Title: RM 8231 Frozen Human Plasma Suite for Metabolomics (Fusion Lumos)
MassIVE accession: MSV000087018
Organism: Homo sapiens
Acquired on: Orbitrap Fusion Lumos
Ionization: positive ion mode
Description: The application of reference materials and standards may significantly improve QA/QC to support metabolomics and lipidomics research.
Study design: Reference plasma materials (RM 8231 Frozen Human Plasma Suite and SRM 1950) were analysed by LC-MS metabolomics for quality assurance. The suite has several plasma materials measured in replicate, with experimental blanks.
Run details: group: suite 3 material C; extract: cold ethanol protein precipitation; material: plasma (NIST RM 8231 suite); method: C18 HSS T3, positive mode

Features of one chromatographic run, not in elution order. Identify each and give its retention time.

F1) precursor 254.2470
{55.0538, 68} (C4H7+)
{57.0694, 69} (C4H9+)
{67.0537, 19} (C5H7+)
{69.0693, 100} (C5H9+)
{71.0849, 34} (C5H11+)
{81.0692, 33} (C6H9+)
{83.0848, 86} (C6H11+)
{93.0692, 19} (C7H9+)
{95.0848, 30} (C7H11+)
{97.0640, 19} (C6H9O+)
{97.1004, 52} (C7H13+)
{100.0749, 24} (C5H10NO+)
{109.1002, 17} (C8H13+)
{114.0905, 21} (C6H12NO+)
{121.1002, 17} (C9H13+)
{135.1161, 21} (C10H15+)
{219.2094, 17} (C16H27+ (loss of H2O + NH3))
{254.2469, 38} (precursor)
ID: Composition C16H32NO+; not identified further. tR 898 s.

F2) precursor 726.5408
{55.0539, 12} (C4H7+)
{67.0537, 27} (C5H7+)
{69.0693, 17} (C5H9+)
{79.0536, 11} (C6H7+)
{81.0693, 39} (C6H9+)
{83.0848, 14} (C6H11+)
{93.0691, 14} (C7H9+)
{95.0848, 28} (C7H11+)
{107.0850, 9} (C8H11+)
{109.1003, 14} (C8H13+)
{121.1004, 10} (C9H13+)
{184.0725, 30} (C5H15NO4P+)
{266.2847, 8}
{292.2989, 12} (C20H38N+)
{337.2725, 100} (C21H37O3+)
{363.2885, 40} (C26H37N+•)
{364.2615, 8} (C25H34NO+)
{390.2759, 18} (C27H36NO+)
ID: Composition C41H77NO7P+; not identified further. Likely class: Glycerophospholipids. tR 926 s.

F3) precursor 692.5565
{60.0804, 3}
{86.0958, 10} (C5H12N+)
{104.1064, 2}
{124.9991, 5} (C2H6O4P+)
{184.0727, 100} (C5H15NO4P+)
{185.0760, 15}
ID: ether phosphatidylcholine; PC O-30:0; C38H78NO7P; [M+H]+. tR 829 s.

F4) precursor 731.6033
{57.0330, 4} (C3H5O+)
{57.0694, 11} (C4H9+)
{60.0802, 4}
{71.0849, 9} (C5H11+)
{85.1004, 5} (C6H13+)
{86.0957, 14} (C5H12N+)
{124.9990, 7} (C2H6O4P+)
{146.9810, 11}
{184.0725, 100} (C5H15NO4P+)
{185.0755, 12}
{608.5099, 3}
ID: Composition C41H84N2O6P+; not identified further. tR 886 s.

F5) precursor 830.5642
{55.0539, 6} (C4H7+)
{67.0538, 8} (C5H7+)
{69.0695, 7} (C5H9+)
{71.0725, 10}
{79.0538, 6} (C6H7+)
{81.0694, 9} (C6H9+)
{83.0850, 5} (C6H11+)
{86.0959, 68} (C5H12N+)
{91.0537, 7} (C7H7+)
{93.0693, 6} (C7H9+)
{95.0850, 10} (C7H11+)
{119.0849, 5} (C9H11+)
{124.9992, 7}
{146.9811, 100} (C2H5NaO4P+)
{184.0727, 54}
{339.2884, 9}
{625.5151, 5} (C41H69O4+)
{647.4985, 42}
ID: C46H82NNaO8P+; most likely C46H82NO8P as [M+Na]+. No structure assigned. Likely class: Glycerophospholipids. tR 848 s.

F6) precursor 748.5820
{60.0803, 3}
{86.0957, 10} (C5H12N+)
{124.9991, 6} (C2H6O4P+)
{184.0726, 100} (C5H15NO4P+)
{185.0759, 14}
ID: [M+H]+ of PC 33:0, C41H82NO8P (rule-based lipid annotation). tR 925 s.

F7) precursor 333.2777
{67.0536, 73} (C5H7+)
{69.0693, 42} (C5H9+)
{79.0535, 53} (C6H7+)
{81.0691, 85} (C6H9+)
{93.0690, 99} (C7H9+)
{94.0723, 44}
{95.0846, 72} (C7H11+)
{107.0846, 64} (C8H11+)
{108.0879, 40}
{119.0846, 61} (C9H11+)
{121.1002, 100} (C9H13+)
{122.1035, 64}
{133.1001, 54} (C10H13+)
{147.1158, 42} (C11H15+)
{204.1818, 45}
{246.2286, 54}
{270.2283, 44}
{288.2389, 66}
ID: Composition C22H37O2+; not identified further. tR 894 s.

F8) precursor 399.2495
{56.9642, 3}
{57.0694, 5} (C4H9+)
{71.0850, 4}
{81.0691, 5} (C6H9+)
{83.0851, 3}
{86.0955, 9}
{95.0847, 5} (C7H11+)
{109.1002, 4}
{111.0800, 3}
{123.0798, 3}
{161.0287, 6}
{171.0043, 20}
{189.0148, 35} (C8H6NaO4+)
{301.1399, 100} (C16H22NaO4+ (loss of C7H14))
{313.2036, 4}
{319.1938, 4}
{337.2043, 11}
{399.2497, 29} (precursor)
ID: C23H36NaO4+; most likely C23H36O4 as [M+Na]+. No structure assigned. tR 851 s.
Structure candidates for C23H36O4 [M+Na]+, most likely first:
- 2-O-heptan-2-yl 1-O-octyl benzene-1,2-dicarboxylate, CCCCCCCCOC(=O)c1ccccc1C(=O)OC(C)CCCCC: 6%
- CCCCCCCCOC(=O)c1ccccc1C(=O)OC(C(C)C)C(C)C: 6%
- 2-O-heptan-4-yl 1-O-octyl benzene-1,2-dicarboxylate, CCCCCCCCOC(=O)c1ccccc1C(=O)OC(CCC)CCC: 5%
- 1-O-heptyl 2-O-octyl benzene-1,2-dicarboxylate, CCCCCCCCOC(=O)c1ccccc1C(=O)OCCCCCCC (in silico): 4%
- CCCCCCCCOC(=O)c1ccccc1C(=O)OC(C)CCC(C)C: 3%
- other: 76%

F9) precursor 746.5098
{60.0803, 3}
{67.0537, 4}
{79.0535, 5} (C6H7+)
{81.0693, 5} (C6H9+)
{86.0957, 13} (C5H12N+)
{91.0534, 5} (C7H7+)
{93.0691, 5} (C7H9+)
{95.0849, 3}
{105.0693, 3}
{107.0849, 3}
{117.0692, 3}
{124.9991, 6} (C2H6O4P+)
{131.0847, 4} (C10H11+)
{184.0726, 100} (C5H15NO4P+)
{185.0757, 10}
{266.2836, 4}
{364.2609, 4}
{383.2587, 6}
ID: Precursor ion composition C43H73NO7P+; no structure assigned. tR 914 s.

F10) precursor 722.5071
{55.0538, 11} (C4H7+)
{67.0537, 26} (C5H7+)
{69.0329, 14} (C4H5O+)
{69.0693, 17} (C5H9+)
{81.0692, 30} (C6H9+)
{83.0849, 11} (C6H11+)
{93.0691, 12} (C7H9+)
{95.0849, 28} (C7H11+)
{107.0849, 12} (C8H11+)
{109.1003, 16} (C8H13+)
{120.9653, 91}
{135.1161, 11} (C10H15+)
{145.9969, 12} (C2H6NNaO3P+)
{164.0074, 100} (C2H8NNaO4P+)
{279.2668, 26} (C19H35O+)
{439.2213, 14}
{581.4865, 11}
{679.4637, 27} (C37H69NaO7P+ (loss of C2H5N))
ID: Composition C39H74NNaO7P+; not identified further. Likely class: Glycerophospholipids. tR 884 s.

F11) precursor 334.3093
{55.0539, 17} (C4H7+)
{67.0537, 67} (C5H7+)
{69.0693, 24} (C5H9+)
{79.0537, 10} (C6H7+)
{81.0692, 95} (C6H9+)
{83.0848, 20} (C6H11+)
{93.0692, 23} (C7H9+)
{95.0848, 100} (C7H11+)
{107.0848, 19} (C8H11+)
{109.1004, 58} (C8H13+)
{121.1002, 23} (C9H13+)
{123.1160, 34} (C9H15+)
{133.1003, 10} (C10H13+)
{135.1161, 16} (C10H15+)
{137.1318, 19} (C10H17+)
{149.1317, 12} (C11H17+)
{317.2828, 50}
{334.3096, 16} (precursor)
ID: Composition C22H40NO+; not identified further. Likely class: Fatty Acyls. tR 846 s.

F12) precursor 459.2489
{81.0688, 19} (C6H9+)
{95.0844, 18} (C7H11+)
{98.9830, 60} (H4O4P+)
{105.0687, 17} (C8H9+)
{119.0843, 28} (C9H11+)
{121.1000, 19} (C9H13+)
{133.0999, 28} (C10H13+)
{147.1156, 17} (C11H15+)
{171.1156, 17} (C13H15+)
{173.0196, 28} (C3H10O6P+)
{175.1470, 27} (C13H19+)
{185.1311, 17} (C14H17+)
{189.1625, 43} (C14H21+)
{203.1781, 42} (C15H23+)
{259.2408, 19} (C19H31+)
{269.2251, 64} (C20H29+)
{287.2356, 100} (C20H31O+)
{361.2727, 25}
ID: [M+H]+ of LPA 20:4, C23H39O7P. tR 835 s.

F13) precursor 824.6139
{60.0803, 4}
{71.0724, 5}
{86.0957, 35} (C5H12N+)
{87.0991, 2}
{104.1061, 4} (C5H14NO+)
{124.9991, 10} (C2H6O4P+)
{146.9809, 10}
{184.0726, 100} (C5H15NO4P+)
{185.0756, 3}
{198.0882, 3}
{641.6042, 10} (C40H81O5+)
{765.5976, 3}
ID: C47H87NO8P+; most likely C47H86NO8P as [M+H]+. No structure assigned. Likely class: Glycerophospholipids. tR 886 s.

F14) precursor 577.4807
{55.0538, 39} (C4H7+)
{57.0695, 59} (C4H9+)
{67.0537, 43} (C5H7+)
{69.0693, 73} (C5H9+)
{71.0850, 35} (C5H11+)
{81.0693, 98} (C6H9+)
{83.0849, 74} (C6H11+)
{95.0849, 83} (C7H11+)
{97.1005, 56} (C7H13+)
{104.1063, 29}
{105.0692, 25} (C8H9+)
{109.1005, 44} (C8H13+)
{111.1162, 25} (C8H15+)
{121.1005, 41} (C9H13+)
{123.1161, 54} (C9H15+)
{147.1161, 100} (C11H15+)
{165.1268, 53} (C11H17O+)
{184.0728, 38}
ID: Level 4: C36H65O5+. tR 838 s.

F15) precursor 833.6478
{56.0491, 5} (C3H6N+)
{60.0803, 3}
{67.0536, 4} (C5H7+)
{71.0723, 10}
{81.0692, 4}
{86.0957, 73} (C5H12N+)
{87.0991, 5}
{91.0536, 3}
{95.0848, 4}
{104.1062, 3}
{124.9991, 12}
{146.9810, 62} (C2H5NaO4P+)
{148.9853, 4}
{184.0727, 100}
{185.0760, 13}
{610.5942, 3}
{650.5864, 49}
{774.5798, 12}
ID: Composition C47H91N2NaO6P+; not identified further. tR 827 s.

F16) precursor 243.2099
{67.0537, 30} (C5H7+)
{81.0692, 38} (C6H9+)
{91.0536, 17} (C7H7+)
{93.0691, 27} (C7H9+)
{95.0848, 56} (C7H11+)
{105.0690, 36} (C8H9+)
{107.0847, 29} (C8H11+)
{109.1004, 32} (C8H13+)
{119.0848, 21} (C9H11+)
{121.1004, 21} (C9H13+)
{131.0845, 16} (C10H11+)
{133.1003, 38} (C10H13+)
{135.1160, 32} (C10H15+)
{145.1004, 16} (C11H13+ (loss of C7H14))
{147.1160, 60} (C11H15+ (loss of C7H12))
{161.1318, 38} (C12H17+ (loss of C6H10))
{187.1473, 24} (C14H19+ (loss of C4H8))
{243.2099, 100} (precursor)
ID: Composition C18H27+; not identified further. tR 839 s.

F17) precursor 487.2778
{57.0331, 2}
{57.0694, 11} (C4H9+)
{69.0693, 1}
{71.0849, 8} (C5H11+)
{81.0691, 2}
{83.0848, 2}
{85.1004, 5} (C6H13+)
{95.0847, 3} (C7H11+)
{97.1004, 2}
{109.1003, 2}
{146.9807, 66} (C2H5NaO4P+)
{176.9913, 3} (C3H7NaO5P+)
{341.3035, 32} (C21H41O3+)
{443.2509, 4} (C21H41NaO6P+ (loss of C2H4O))
{487.2771, 100} (precursor)
ID: Composition C23H45NaO7P+; not identified further. Likely class: Glycerophospholipids. Possibly formed in the source. tR 823 s.

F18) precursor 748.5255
{67.0537, 18} (C5H7+)
{79.0536, 11} (C6H7+)
{81.0691, 13} (C6H9+)
{86.0957, 13} (C5H12N+)
{91.0534, 15} (C7H7+)
{93.0691, 13} (C7H9+)
{95.0847, 15} (C7H11+)
{105.0693, 9} (C8H9+)
{107.0846, 8} (C8H11+)
{117.0692, 8} (C9H9+)
{119.0849, 7} (C9H11+)
{131.0848, 8} (C10H11+)
{146.9810, 10}
{184.0726, 100} (C5H15NO4P+)
{292.2990, 10}
{359.2579, 25} (C26H33N+•)
{390.2769, 13} (C27H36NO+)
{624.5696, 13}
ID: Composition C43H75NO7P+; not identified further. Likely class: Glycerophospholipids. tR 812 s.

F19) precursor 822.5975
{60.0803, 3}
{71.0723, 2}
{86.0957, 23} (C5H12N+)
{104.1064, 2}
{124.9991, 7} (C2H6O4P+)
{146.9810, 8}
{184.0726, 100} (C5H15NO4P+)
{639.4969, 12} (C44H65NO2+•)
ID: Tentative composition C47H85NO8P+. tR 911 s.

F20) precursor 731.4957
{57.0332, 26} (C3H5O+)
{57.0696, 74} (C4H9+)
{67.0539, 4}
{69.0695, 3}
{71.0851, 61} (C5H11+)
{79.0538, 3}
{81.0695, 4}
{85.1007, 40} (C6H13+)
{91.0538, 3}
{93.0694, 3}
{95.0850, 4}
{99.1163, 4} (C7H15+)
{119.0850, 3}
{146.9812, 100} (C2H5NaO4P+)
{184.0728, 19}
{585.5232, 9}
{607.5049, 28}
{731.4965, 14} (precursor)
ID: Composition C41H73NaO7P+; not identified further. This ion alone may not settle the call. tR 891 s.

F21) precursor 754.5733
{60.0803, 4}
{86.0957, 13} (C5H12N+)
{124.9991, 7} (C2H6O4P+)
{184.0726, 100} (C5H15NO4P+)
{185.0760, 12}
ID: Tentative composition C43H81NO7P+. tR 819 s.

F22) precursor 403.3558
{55.0538, 26} (C4H7+)
{57.0694, 24} (C4H9+)
{67.0537, 24} (C5H7+)
{69.0693, 32} (C5H9+)
{79.0535, 17} (C6H7+)
{81.0692, 36} (C6H9+)
{83.0848, 22} (C6H11+)
{93.0691, 42} (C7H9+)
{95.0848, 34} (C7H11+)
{97.1004, 13} (C7H13+)
{105.0691, 14} (C8H9+)
{107.0847, 33} (C8H11+)
{109.1003, 23} (C8H13+)
{119.0847, 15} (C9H11+)
{121.1003, 30} (C9H13+)
{135.1160, 18} (C10H15+)
{149.1315, 15} (C11H17+)
{403.3563, 100} (precursor)
ID: Composition C27H47O2+; not identified further. tR 835 s.

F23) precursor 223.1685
{55.0539, 21} (C4H7+)
{67.0537, 48} (C5H7+)
{69.0693, 13} (C5H9+)
{79.0536, 49} (C6H7+)
{81.0693, 45} (C6H9+)
{91.0535, 21} (C7H7+)
{93.0691, 100} (C7H9+)
{95.0483, 10} (C6H7O+)
{95.0848, 39} (C7H11+)
{107.0848, 48} (C8H11+)
{109.1003, 18} (C8H13+)
{121.1001, 31} (C9H13+)
{131.0846, 11}
{135.0794, 15} (C9H11O+ (loss of C5H12O))
{145.0999, 11} (C11H13+ (loss of C3H10O2))
{149.0954, 15} (C10H13O+ (loss of C4H10O))
{163.1472, 41} (C12H19+ (loss of C2H4O2))
{209.0097, 19}
ID: Composition C14H23O2+; not identified further. tR 838 s.

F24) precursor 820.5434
{56.0491, 5} (C3H6N+)
{57.0696, 8} (C4H9+)
{67.0539, 4} (C5H7+)
{69.0695, 4}
{71.0725, 10}
{71.0850, 4} (C5H11+)
{81.0695, 5} (C6H9+)
{83.0851, 3}
{86.0959, 87} (C5H12N+)
{95.0849, 7} (C7H11+)
{104.1068, 3}
{124.9992, 10}
{146.9810, 51} (C2H5NaO4P+)
{184.0725, 90}
{185.0756, 10}
{313.2725, 14} (C19H37O3+)
{637.4764, 100}
{761.4669, 25} (C41H71NaO9P+ (loss of C3H9N))
ID: Tentative composition C44H80NNaO9P+. This ion alone may not settle the call. tR 918 s.

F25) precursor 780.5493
{57.0696, 4} (C4H9+)
{60.0805, 4}
{67.0539, 4}
{71.0726, 4}
{71.0851, 4}
{81.0695, 5} (C6H9+)
{85.1007, 2}
{86.0959, 30} (C5H12N+)
{95.0850, 4} (C7H11+)
{109.1007, 2}
{124.9992, 8}
{146.9811, 40} (C2H5NaO4P+)
{184.0726, 100}
{575.5012, 4} (C37H67O4+)
{597.4828, 12}
{721.4751, 2}
ID: Composition C42H80NNaO8P+; not identified further. tR 848 s.

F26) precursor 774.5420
{60.0803, 5} (C3H10N+)
{67.0536, 9} (C5H7+)
{71.0724, 4}
{79.0536, 7} (C6H7+)
{81.0692, 8} (C6H9+)
{86.0957, 30} (C5H12N+)
{87.0990, 3}
{91.0536, 4} (C7H7+)
{93.0692, 7} (C7H9+)
{95.0848, 6} (C7H11+)
{104.1062, 6} (C5H14NO+)
{124.9990, 11} (C2H6O4P+)
{184.0726, 100} (C5H15NO4P+)
{185.0759, 26}
{186.0770, 24}
{187.0805, 4}
{386.2773, 6}
{387.2792, 5}
ID: Composition C45H77NO7P+; not identified further. Likely class: Glycerophospholipids. tR 879 s.

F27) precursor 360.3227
{55.0537, 40} (C4H7+)
{57.0329, 48} (C3H5O+)
{57.0693, 21} (C4H9+)
{67.0536, 100} (C5H7+)
{69.0692, 44} (C5H9+)
{79.0534, 75} (C6H7+)
{81.0690, 76} (C6H9+)
{91.0533, 77} (C7H7+)
{93.0690, 88} (C7H9+)
{95.0846, 64} (C7H11+)
{105.0688, 62} (C8H9+)
{107.0846, 32} (C8H11+)
{109.1003, 24} (C8H13+)
{119.0845, 46} (C9H11+)
{121.1000, 28} (C9H13+)
{129.0531, 23}
{131.0845, 22}
{133.1001, 24} (C10H13+)
ID: Composition C22H43NNaO+; not identified further. This ion alone may not settle the call. tR 896 s.

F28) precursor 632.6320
{57.0694, 2}
{60.0439, 3}
{67.0536, 3}
{69.0693, 2}
{81.0691, 4}
{82.0644, 3}
{83.0848, 2}
{95.0847, 4}
{252.2672, 10} (C17H34N+)
{264.2672, 100} (C18H34N+)
{266.2829, 4}
{282.2778, 14} (C18H36NO+)
{284.2935, 3}
{632.6313, 8} (precursor)
ID: Composition C42H82NO2+; not identified further. Likely class: Sphingolipids. tR 870 s.
